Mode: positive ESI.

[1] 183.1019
97.0650 4 C6H9O+ (C4H6O2 lost)
99.0450 5 C5H7O2+ (C5H8O lost)
105.0756 4
119.0869 4 C9H11+ (CH2O2 + H2O lost)
123.0816 7 C8H11O+ (C2H4O2 lost)
125.0590 11 C7H9O2+ (C3H6O lost)
137.0963 5 C9H13O+ (CH2O2 lost)
155.0940 3
159.9654 4
165.0594 5
165.0919 25 C10H13O2+ (H2O lost)
166.0937 6
167.1017 6
183.1017 100 C10H15O3+ precursor
Result: C10H15O3+; most likely C10H14O3 as [M+H]+. No structure assigned. Elutes at 1.9 min.

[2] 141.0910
93.0646 7
95.0373 8
95.0879 9
97.0353 6
97.0654 51 C6H9O+ (C2H4O lost)
98.0680 9
113.0701 5
113.0958 26 C7H13O+ (CO lost)
114.1007 12
123.0165 5
141.0905 100 C8H13O2+ precursor
Result: Ion formula C8H13O2+; adduct and structure open. Elutes at 1.7 min.

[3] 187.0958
81.0682 2 C6H9+
95.0851 11 C7H11+ (C2H4O4 lost)
96.0901 3
101.0241 4 C4H5O3+ (C5H10O lost)
105.0695 6 C8H9+ (CH6O4 lost)
123.0817 41 C8H11O+ (CH2O2 + H2O lost)
141.0876 9
147.0479 3
151.0717 20
153.0944 3
159.1003 4 C8H15O3+ (CO lost)
168.1153 3
169.0859 21 C9H13O3+ (H2O lost)
187.0954 100 C9H15O4+ precursor
Result: C9H15O4+; most likely C9H14O4 as [M+H]+. No structure assigned. Elutes at 2.4 min.

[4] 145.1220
90.0636 10
103.0758 47 C5H11O2+ (C3H6 lost)
107.0487 6
115.0799 7
122.0168 9
125.0877 3
126.0991 5
127.0773 7
145.1238 100 C8H17O2+ precursor
Result: C8H17O2+; most likely C8H16O2 as [M+H]+. No structure assigned. Elutes at 4.6 min.
Structure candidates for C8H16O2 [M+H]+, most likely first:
Isopropyl isovalerate, CC(C)CC(=O)OC(C)C (30%)
propan-2-yl (2R)-2-methylbutanoate, CCC(C)C(=O)OC(C)C (9%)
Methyl heptanoate, CCCCCCC(=O)OC (8%)
something else (53%)

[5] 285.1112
82.0669 7
98.1002 8
105.0343 44 C7H5O+
123.1150 7
139.1125 8
163.0405 12 C9H7O3+
163.0747 100 C10H11O2+
163.1580 7
164.0776 19
185.1577 7
248.2397 7
250.2081 8
265.2558 11
283.2831 7
Result: C17H17O4+; most likely C17H16O4 as [M+H]+. No structure assigned. Class: Benzene and substituted derivatives. Elutes at 5.9 min.
Structure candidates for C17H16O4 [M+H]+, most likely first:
CC(COC(=O)c1ccccc1)OC(=O)c1ccccc1 (50%)
3-benzoyloxypropyl benzoate, O=C(OCCCOC(=O)c1ccccc1)c1ccccc1 (21%)
something else (29%)

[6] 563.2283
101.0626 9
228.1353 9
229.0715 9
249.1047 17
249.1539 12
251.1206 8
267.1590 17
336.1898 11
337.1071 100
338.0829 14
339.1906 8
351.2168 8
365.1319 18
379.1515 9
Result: Level 4: C32H32F2N2O5 | [M+H]+. Elutes at 3.7 min.

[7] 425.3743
95.0850 21 C7H11+
189.1626 27 C14H21+
191.1823 20
203.1776 24 C15H23+
205.1952 18 C15H25+
207.1763 21 C14H23O+
215.1760 19
217.1835 25
231.2083 23 C17H27+
245.2219 21
271.2400 18 C20H31+
407.3652 31 C30H47+ (H2O lost)
408.3774 16
425.3778 100 C30H49O+ precursor
Result: Ion formula C30H49O+; adduct and structure open. Elutes at 8.2 min.
Structure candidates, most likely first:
Protopanaxadiol, CC(C)=CCCC(C)(O)C1CCC2(C)C1C(O)CC1C3(C)CCC(O)C(C)(C)C3CCC12C as [M+H-2H2O]+ (16%)
CC1(C)CCC2(C)CCC3(C)C(=CC=C4C5(C)CCC(O)C(C)(C)C5CCC43C)C2C1 as [M+H]+ (4%)
something else (80%)

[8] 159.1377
83.0503 3 C5H7O+ (C4H12O lost)
89.0601 28
101.0611 4 C5H9O2+ (C4H10 lost)
103.0665 11
104.0790 2
111.1168 6 C8H15+ (CH4O2 lost)
121.1081 3
139.0233 5
139.1159 4
141.0934 5
159.1387 100 C9H19O2+ precursor
Result: C9H19O2+; most likely C9H18O2 as [M+H]+. No structure assigned. Elutes at 5.1 min.
Structure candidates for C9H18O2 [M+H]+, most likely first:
Pentyl butyrate, CCCCCOC(=O)CCC (41%)
Isoamyl butyrate, CCCC(=O)OCCC(C)C (16%)
Isoamyl isobutyrate, CC(C)CCOC(=O)C(C)C (5%)
something else (38%)

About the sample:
Species: Homo sapiens
Acquired on: maXis
Preparation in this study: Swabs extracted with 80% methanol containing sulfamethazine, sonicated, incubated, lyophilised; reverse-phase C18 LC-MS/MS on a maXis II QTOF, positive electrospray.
Clinical group: deceased
Extract: 80% methanol
Material: skin swab
Treatment: decomposition of donor body outdoors
Method: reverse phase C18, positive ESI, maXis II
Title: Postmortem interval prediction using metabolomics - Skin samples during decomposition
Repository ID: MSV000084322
